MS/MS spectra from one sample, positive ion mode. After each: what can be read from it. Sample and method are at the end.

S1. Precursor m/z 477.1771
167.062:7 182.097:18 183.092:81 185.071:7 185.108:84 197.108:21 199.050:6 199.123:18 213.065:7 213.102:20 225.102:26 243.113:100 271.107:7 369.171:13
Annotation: Ion C25H25N4O6+, likely [M+H]+ of C25H24N4O6; structure open. Elutes at 5.2 min.
Peaks: m/z 271.107 C15H15N2O3+ | m/z 243.113 C14H15N2O2+ | m/z 225.102 C14H13N2O+ | m/z 213.102 C13H13N2O+ | m/z 213.065 C12H9N2O2+ | m/z 199.123 C13H15N2+ | m/z 199.050 C11H7N2O2+ | m/z 197.108 C13H13N2+ | m/z 185.108 C12H13N2+ | m/z 185.071 C11H9N2O+ | m/z 183.092 C12H11N2+ | m/z 182.097 C13H12N+
Structure candidates for C25H24N4O6 [M+H]+, most likely first: 0.17 CC(=O)c1nc2ccccc2c(=O)n1C(CC1(O)c2ccccc2N2C(=O)C(C)(C)NC21)C(=O)O | 0.83 other

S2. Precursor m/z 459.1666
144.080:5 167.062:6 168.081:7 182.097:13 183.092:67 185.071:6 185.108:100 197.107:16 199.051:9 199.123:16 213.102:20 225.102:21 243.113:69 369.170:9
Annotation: Tentative composition C25H23N4O5+. Elutes at 5.2 min.
Peaks: m/z 369.170 C23H21N4O+ loss of C2H2O4 | m/z 243.113 C14H15N2O2+ | m/z 225.102 C14H13N2O+ | m/z 213.102 C13H13N2O+ | m/z 199.123 C13H15N2+ | m/z 199.051 C11H7N2O2+ | m/z 197.107 C13H13N2+ | m/z 185.108 C12H13N2+ | m/z 185.071 C11H9N2O+ | m/z 183.092 C12H11N2+ | m/z 182.097 C13H12N+ | m/z 168.081 C12H10N+ | m/z 144.080 C10H10N+

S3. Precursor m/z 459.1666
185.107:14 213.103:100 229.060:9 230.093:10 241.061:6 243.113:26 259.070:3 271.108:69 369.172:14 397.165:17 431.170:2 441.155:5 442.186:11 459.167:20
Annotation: Ion formula C25H23N4O5+; adduct and structure open. Likely class: Carboxylic acids and derivatives. Elutes at 5.1 min.
Peaks: m/z 459.167 C25H23N4O5+ (precursor) | m/z 441.155 C25H21N4O4+ loss of H2O | m/z 397.165 C24H21N4O2+ loss of CH2O3 | m/z 369.172 C23H21N4O+ loss of C2H2O4 | m/z 271.108 C15H15N2O3+ loss of C10H8N2O2 | m/z 243.113 C14H15N2O2+ | m/z 241.061 C13H9N2O3+ | m/z 230.093 C12H12N3O2+ | m/z 229.060 C12H9N2O3+ | m/z 213.103 C13H13N2O+ | m/z 185.107 C12H13N2+
Structure candidates, most likely first: 0.09 CC(=O)c1nc2ccccc2c(=O)n1C1CC2(OC1=O)c1ccccc1N1C(=O)C(C)(C)NC12 as [M+H]+ | 0.04 CC(=O)c1nc2ccccc2c(=O)n1C(CC1(O)c2ccccc2N2C(=O)C(C)(C)NC21)C(=O)O as [M+H-H2O]+ | 0.87 other

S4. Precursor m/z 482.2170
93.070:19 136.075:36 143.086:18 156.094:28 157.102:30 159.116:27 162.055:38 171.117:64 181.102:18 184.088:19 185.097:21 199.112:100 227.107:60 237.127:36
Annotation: Ion formula C27H32NO7+; adduct and structure open. Elutes at 5.2 min.
Peaks: m/z 237.127 C17H17O+ | m/z 227.107 C15H15O2+ | m/z 199.112 C14H15O+ | m/z 185.097 C13H13O+ | m/z 184.088 C13H12O+• | m/z 181.102 C14H13+ | m/z 171.117 C13H15+ | m/z 162.055 C9H8NO2+ | m/z 159.116 C12H15+ | m/z 157.102 C12H13+ | m/z 156.094 C12H12+• | m/z 143.086 C11H11+ | m/z 136.075 C8H10NO+ | m/z 93.070 C7H9+

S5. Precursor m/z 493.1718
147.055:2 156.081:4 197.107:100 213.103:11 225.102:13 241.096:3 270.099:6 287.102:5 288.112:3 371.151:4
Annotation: Ion C25H25N4O7+, likely [M+H]+ of C25H24N4O7; structure open. Likely class: Carboxylic acids and derivatives. Elutes at 5.1 min.
Peaks: m/z 287.102 C15H15N2O4+ | m/z 225.102 C14H13N2O+ | m/z 213.103 C13H13N2O+ | m/z 197.107 C13H13N2+
Structure candidates for C25H24N4O7 [M+H]+, most likely first: 0.13 CC(=O)OC1(CC(C(=O)O)n2cnc3ccccc3c2=O)c2ccccc2N2C(=O)C(C)(C)N(O)C21 (in silico) | 0.05 CC(=O)ON1C2N(C(=O)C1(C)C)c1ccccc1C2(O)CC(C(=O)O)n1cnc2ccccc2c1=O (in silico) | 0.82 other

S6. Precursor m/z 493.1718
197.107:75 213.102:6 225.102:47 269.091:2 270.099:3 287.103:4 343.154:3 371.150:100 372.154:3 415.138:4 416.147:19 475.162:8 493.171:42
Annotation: Ion C25H25N4O7+, likely [M+H]+ of C25H24N4O7; structure open. Likely class: Carboxylic acids and derivatives. Elutes at 5.1 min.
Peaks: m/z 493.171 C25H25N4O7+ (precursor) | m/z 475.162 C25H23N4O6+ loss of H2O | m/z 416.147 C23H20N4O4+• | m/z 371.150 C22H19N4O2+ loss of C3H6O5 | m/z 225.102 C14H13N2O+ | m/z 213.102 C13H13N2O+ | m/z 197.107 C13H13N2+
Structure candidates for C25H24N4O7 [M+H]+, most likely first: 0.15 CC(=O)OC1(CC(C(=O)O)n2cnc3ccccc3c2=O)c2ccccc2N2C(=O)C(C)(C)N(O)C21 (in silico) | 0.06 CC(=O)ON1C2N(C(=O)C1(C)C)c1ccccc1C2(O)CC(C(=O)O)n1cnc2ccccc2c1=O (in silico) | 0.79 other

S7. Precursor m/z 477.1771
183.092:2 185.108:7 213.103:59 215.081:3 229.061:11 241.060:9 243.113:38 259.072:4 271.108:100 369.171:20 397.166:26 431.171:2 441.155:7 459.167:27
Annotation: Ion C25H25N4O6+, likely [M+H]+ of C25H24N4O6; structure open. Likely class: Carboxylic acids and derivatives. Elutes at 5.2 min.
Peaks: m/z 459.167 C25H23N4O5+ loss of H2O | m/z 441.155 C25H21N4O4+ loss of 2 H2O | m/z 369.171 C23H21N4O+ loss of C2H4O5 | m/z 271.108 C15H15N2O3+ | m/z 243.113 C14H15N2O2+ | m/z 241.060 C13H9N2O3+ | m/z 229.061 C12H9N2O3+ | m/z 213.103 C13H13N2O+ | m/z 185.108 C12H13N2+
Structure candidates for C25H24N4O6 [M+H]+, most likely first: 0.23 CC(=O)c1nc2ccccc2c(=O)n1C(CC1(O)c2ccccc2N2C(=O)C(C)(C)NC21)C(=O)O | 0.77 other

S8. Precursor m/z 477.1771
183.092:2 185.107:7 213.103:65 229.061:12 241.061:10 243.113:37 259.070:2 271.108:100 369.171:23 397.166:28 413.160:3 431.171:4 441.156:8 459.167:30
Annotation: Ion C25H25N4O6+, likely [M+H]+ of C25H24N4O6; structure open. Likely class: Carboxylic acids and derivatives. Elutes at 5.2 min.
Peaks: m/z 459.167 C25H23N4O5+ loss of H2O | m/z 441.156 C25H21N4O4+ loss of 2 H2O | m/z 397.166 C24H21N4O2+ loss of CH4O4 | m/z 369.171 C23H21N4O+ loss of C2H4O5 | m/z 271.108 C15H15N2O3+ | m/z 243.113 C14H15N2O2+ | m/z 241.061 C13H9N2O3+ | m/z 229.061 C12H9N2O3+ | m/z 213.103 C13H13N2O+ | m/z 185.107 C12H13N2+
Structure candidates for C25H24N4O6 [M+H]+, most likely first: 0.23 CC(=O)c1nc2ccccc2c(=O)n1C(CC1(O)c2ccccc2N2C(=O)C(C)(C)NC21)C(=O)O | 0.77 other

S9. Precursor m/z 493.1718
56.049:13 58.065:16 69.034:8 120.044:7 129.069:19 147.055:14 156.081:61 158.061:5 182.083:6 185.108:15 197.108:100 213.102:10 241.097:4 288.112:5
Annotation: Ion C25H25N4O7+, likely [M+H]+ of C25H24N4O7; structure open. Elutes at 5.1 min.
Peaks: m/z 288.112 C18H14N3O+ | m/z 241.097 C14H13N2O2+ | m/z 213.102 C13H13N2O+ | m/z 197.108 C13H13N2+ | m/z 185.108 C12H13N2+ | m/z 158.061 C10H8NO+ | m/z 156.081 C11H10N+ | m/z 147.055 C8H7N2O+ | m/z 129.069 C10H9+ | m/z 120.044 C7H6NO+ | m/z 69.034 C4H5O+ | m/z 58.065 C3H8N+ | m/z 56.049 C3H6N+

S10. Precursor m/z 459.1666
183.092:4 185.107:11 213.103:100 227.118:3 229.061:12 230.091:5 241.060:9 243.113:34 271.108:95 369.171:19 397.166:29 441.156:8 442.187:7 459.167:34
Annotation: Ion formula C25H23N4O5+; adduct and structure open. Likely class: Carboxylic acids and derivatives. Elutes at 5.2 min.
Peaks: m/z 459.167 C25H23N4O5+ (precursor) | m/z 441.156 C25H21N4O4+ loss of H2O | m/z 397.166 C24H21N4O2+ loss of CH2O3 | m/z 369.171 C23H21N4O+ loss of C2H2O4 | m/z 271.108 C15H15N2O3+ loss of C10H8N2O2 | m/z 243.113 C14H15N2O2+ | m/z 241.060 C13H9N2O3+ | m/z 230.091 C12H12N3O2+ | m/z 229.061 C12H9N2O3+ | m/z 213.103 C13H13N2O+ | m/z 185.107 C12H13N2+ | m/z 183.092 C12H11N2+
Structure candidates, most likely first: 0.09 CC(=O)c1nc2ccccc2c(=O)n1C1CC2(OC1=O)c1ccccc1N1C(=O)C(C)(C)NC12 as [M+H]+ | 0.04 CC(=O)c1nc2ccccc2c(=O)n1C(CC1(O)c2ccccc2N2C(=O)C(C)(C)NC21)C(=O)O as [M+H-H2O]+ | 0.87 other

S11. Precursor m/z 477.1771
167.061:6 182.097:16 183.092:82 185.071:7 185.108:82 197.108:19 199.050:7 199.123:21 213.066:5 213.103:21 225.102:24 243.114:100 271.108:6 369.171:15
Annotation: Ion C25H25N4O6+, likely [M+H]+ of C25H24N4O6; structure open. Elutes at 5.1 min.
Peaks: m/z 369.171 C23H21N4O+ loss of C2H4O5 | m/z 271.108 C15H15N2O3+ | m/z 243.114 C14H15N2O2+ | m/z 225.102 C14H13N2O+ | m/z 213.103 C13H13N2O+ | m/z 213.066 C12H9N2O2+ | m/z 199.123 C13H15N2+ | m/z 199.050 C11H7N2O2+ | m/z 197.108 C13H13N2+ | m/z 185.108 C12H13N2+ | m/z 185.071 C11H9N2O+ | m/z 183.092 C12H11N2+ | m/z 182.097 C13H12N+
Structure candidates for C25H24N4O6 [M+H]+, most likely first: 0.17 CC(=O)c1nc2ccccc2c(=O)n1C(CC1(O)c2ccccc2N2C(=O)C(C)(C)NC21)C(=O)O | 0.83 other

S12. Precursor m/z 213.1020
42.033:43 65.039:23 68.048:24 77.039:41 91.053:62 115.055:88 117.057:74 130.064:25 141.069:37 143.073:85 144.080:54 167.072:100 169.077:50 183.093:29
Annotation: Ion formula C13H13N2O+; adduct and structure open. May be an in-source fragment. Elutes at 5.1 min.
Peaks: m/z 167.072 C12H9N+• | m/z 144.080 C10H10N+ loss of C3H3NO | m/z 143.073 C10H9N+• | m/z 130.064 C9H8N+ loss of C4H5NO | m/z 117.057 C8H7N+• | m/z 115.055 C9H7+ loss of C4H6N2O | m/z 91.053 C7H7+ loss of C6H6N2O | m/z 77.039 C6H5+ loss of C7H8N2O | m/z 65.039 C5H5+ loss of C8H8N2O | m/z 42.033 C2H4N+ loss of C11H9NO

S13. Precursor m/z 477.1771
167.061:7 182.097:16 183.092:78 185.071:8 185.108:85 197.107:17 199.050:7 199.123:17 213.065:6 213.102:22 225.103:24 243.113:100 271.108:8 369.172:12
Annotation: Ion C25H25N4O6+, likely [M+H]+ of C25H24N4O6; structure open. Elutes at 5.2 min.
Peaks: m/z 369.172 C23H21N4O+ loss of C2H4O5 | m/z 271.108 C15H15N2O3+ | m/z 243.113 C14H15N2O2+ | m/z 225.103 C14H13N2O+ | m/z 213.102 C13H13N2O+ | m/z 213.065 C12H9N2O2+ | m/z 199.123 C13H15N2+ | m/z 199.050 C11H7N2O2+ | m/z 197.107 C13H13N2+ | m/z 185.108 C12H13N2+ | m/z 185.071 C11H9N2O+ | m/z 183.092 C12H11N2+ | m/z 182.097 C13H12N+ | m/z 167.061 C11H7N2+
Structure candidates for C25H24N4O6 [M+H]+, most likely first: 0.17 CC(=O)c1nc2ccccc2c(=O)n1C(CC1(O)c2ccccc2N2C(=O)C(C)(C)NC21)C(=O)O | 0.83 other

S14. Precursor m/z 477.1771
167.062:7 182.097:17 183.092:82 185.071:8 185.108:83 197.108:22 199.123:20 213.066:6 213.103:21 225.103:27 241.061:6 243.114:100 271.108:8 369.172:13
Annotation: Ion C25H25N4O6+, likely [M+H]+ of C25H24N4O6; structure open. Elutes at 5.2 min.
Peaks: m/z 369.172 C23H21N4O+ loss of C2H4O5 | m/z 271.108 C15H15N2O3+ | m/z 243.114 C14H15N2O2+ | m/z 241.061 C13H9N2O3+ | m/z 225.103 C14H13N2O+ | m/z 213.103 C13H13N2O+ | m/z 213.066 C12H9N2O2+ | m/z 199.123 C13H15N2+ | m/z 197.108 C13H13N2+ | m/z 185.108 C12H13N2+ | m/z 185.071 C11H9N2O+ | m/z 183.092 C12H11N2+ | m/z 182.097 C13H12N+
Structure candidates for C25H24N4O6 [M+H]+, most likely first: 0.17 CC(=O)c1nc2ccccc2c(=O)n1C(CC1(O)c2ccccc2N2C(=O)C(C)(C)NC21)C(=O)O | 0.83 other

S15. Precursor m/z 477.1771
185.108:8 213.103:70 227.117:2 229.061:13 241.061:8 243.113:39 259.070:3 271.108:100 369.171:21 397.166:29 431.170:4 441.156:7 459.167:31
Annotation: Ion C25H25N4O6+, likely [M+H]+ of C25H24N4O6; structure open. Likely class: Carboxylic acids and derivatives. Elutes at 5.1 min.
Peaks: m/z 459.167 C25H23N4O5+ loss of H2O | m/z 441.156 C25H21N4O4+ loss of 2 H2O | m/z 397.166 C24H21N4O2+ loss of CH4O4 | m/z 369.171 C23H21N4O+ loss of C2H4O5 | m/z 271.108 C15H15N2O3+ | m/z 243.113 C14H15N2O2+ | m/z 241.061 C13H9N2O3+ | m/z 229.061 C12H9N2O3+ | m/z 213.103 C13H13N2O+ | m/z 185.108 C12H13N2+
Structure candidates for C25H24N4O6 [M+H]+, most likely first: 0.23 CC(=O)c1nc2ccccc2c(=O)n1C(CC1(O)c2ccccc2N2C(=O)C(C)(C)NC21)C(=O)O | 0.77 other

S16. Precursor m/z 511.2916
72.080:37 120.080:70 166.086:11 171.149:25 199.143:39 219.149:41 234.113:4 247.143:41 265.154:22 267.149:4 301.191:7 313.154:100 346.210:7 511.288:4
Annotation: Ion C28H39N4O5+, likely [M+H]+ of C28H38N4O5; structure open. Likely class: Polypeptides. Elutes at 5.1 min.
Peaks: m/z 511.288 C28H39N4O5+ (precursor) | m/z 313.154 C18H21N2O3+ loss of C10H18N2O2 | m/z 301.191 C18H25N2O2+ | m/z 267.149 C17H19N2O+ | m/z 265.154 C14H21N2O3+ | m/z 247.143 C14H19N2O2+ | m/z 219.149 C13H19N2O+ | m/z 199.143 C10H19N2O2+ | m/z 171.149 C9H19N2O+ | m/z 166.086 C9H12NO2+ | m/z 120.080 C8H10N+ | m/z 72.080 C4H10N+
Structure candidates for C28H38N4O5 [M+H]+, most likely first: 0.20 CC(C)C(N)C(=O)NC(C(=O)NC(Cc1ccccc1)C(=O)NC(Cc1ccccc1)C(=O)O)C(C)C (in silico) | 0.03 Bilaid A, CC(C)C(NC(=O)C(N)Cc1ccccc1)C(=O)NC(C(=O)NC(Cc1ccccc1)C(=O)O)C(C)C | 0.77 other

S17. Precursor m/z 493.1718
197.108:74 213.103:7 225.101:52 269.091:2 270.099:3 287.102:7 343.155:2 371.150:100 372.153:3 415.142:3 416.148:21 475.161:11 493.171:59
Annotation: Ion C25H25N4O7+, likely [M+H]+ of C25H24N4O7; structure open. Likely class: Carboxylic acids and derivatives. Elutes at 5.1 min.
Peaks: m/z 493.171 C25H25N4O7+ (precursor) | m/z 475.161 C25H23N4O6+ loss of H2O | m/z 371.150 C22H19N4O2+ loss of C3H6O5 | m/z 287.102 C15H15N2O4+ | m/z 225.101 C14H13N2O+ | m/z 213.103 C13H13N2O+ | m/z 197.108 C13H13N2+
Structure candidates for C25H24N4O7 [M+H]+, most likely first: 0.15 CC(=O)OC1(CC(C(=O)O)n2cnc3ccccc3c2=O)c2ccccc2N2C(=O)C(C)(C)N(O)C21 (in silico) | 0.06 CC(=O)ON1C2N(C(=O)C1(C)C)c1ccccc1C2(O)CC(C(=O)O)n1cnc2ccccc2c1=O (in silico) | 0.79 other

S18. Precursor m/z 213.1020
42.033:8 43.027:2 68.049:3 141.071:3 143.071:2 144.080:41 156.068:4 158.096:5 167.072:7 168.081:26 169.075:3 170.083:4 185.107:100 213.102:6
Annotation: Ion formula C13H13N2O+; adduct and structure open. May be an in-source fragment. Elutes at 5.1 min.
Peaks: m/z 213.102 C13H13N2O+ (precursor) | m/z 185.107 C12H13N2+ loss of CO | m/z 168.081 C12H10N+ loss of CH3NO | m/z 158.096 C11H12N+ loss of C2HNO | m/z 144.080 C10H10N+ loss of C3H3NO | m/z 42.033 C2H4N+ loss of C11H9NO

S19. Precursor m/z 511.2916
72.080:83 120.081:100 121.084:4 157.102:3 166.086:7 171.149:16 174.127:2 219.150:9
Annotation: Ion formula C28H39N4O5+; adduct and structure open. Likely class: Polypeptides. Elutes at 5.1 min.
Peaks: m/z 219.150 C13H19N2O+ | m/z 171.149 C9H19N2O+ | m/z 166.086 C9H12NO2+ | m/z 120.081 C8H10N+ | m/z 72.080 C4H10N+

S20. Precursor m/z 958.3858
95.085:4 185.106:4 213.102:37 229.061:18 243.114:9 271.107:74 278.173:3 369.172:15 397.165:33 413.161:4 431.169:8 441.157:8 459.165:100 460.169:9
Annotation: Unassigned. Elutes at 5.2 min.

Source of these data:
Organism: Penicillium atrosanguineum
Instrument: 6545 Q-TOF LC/MS
Preparation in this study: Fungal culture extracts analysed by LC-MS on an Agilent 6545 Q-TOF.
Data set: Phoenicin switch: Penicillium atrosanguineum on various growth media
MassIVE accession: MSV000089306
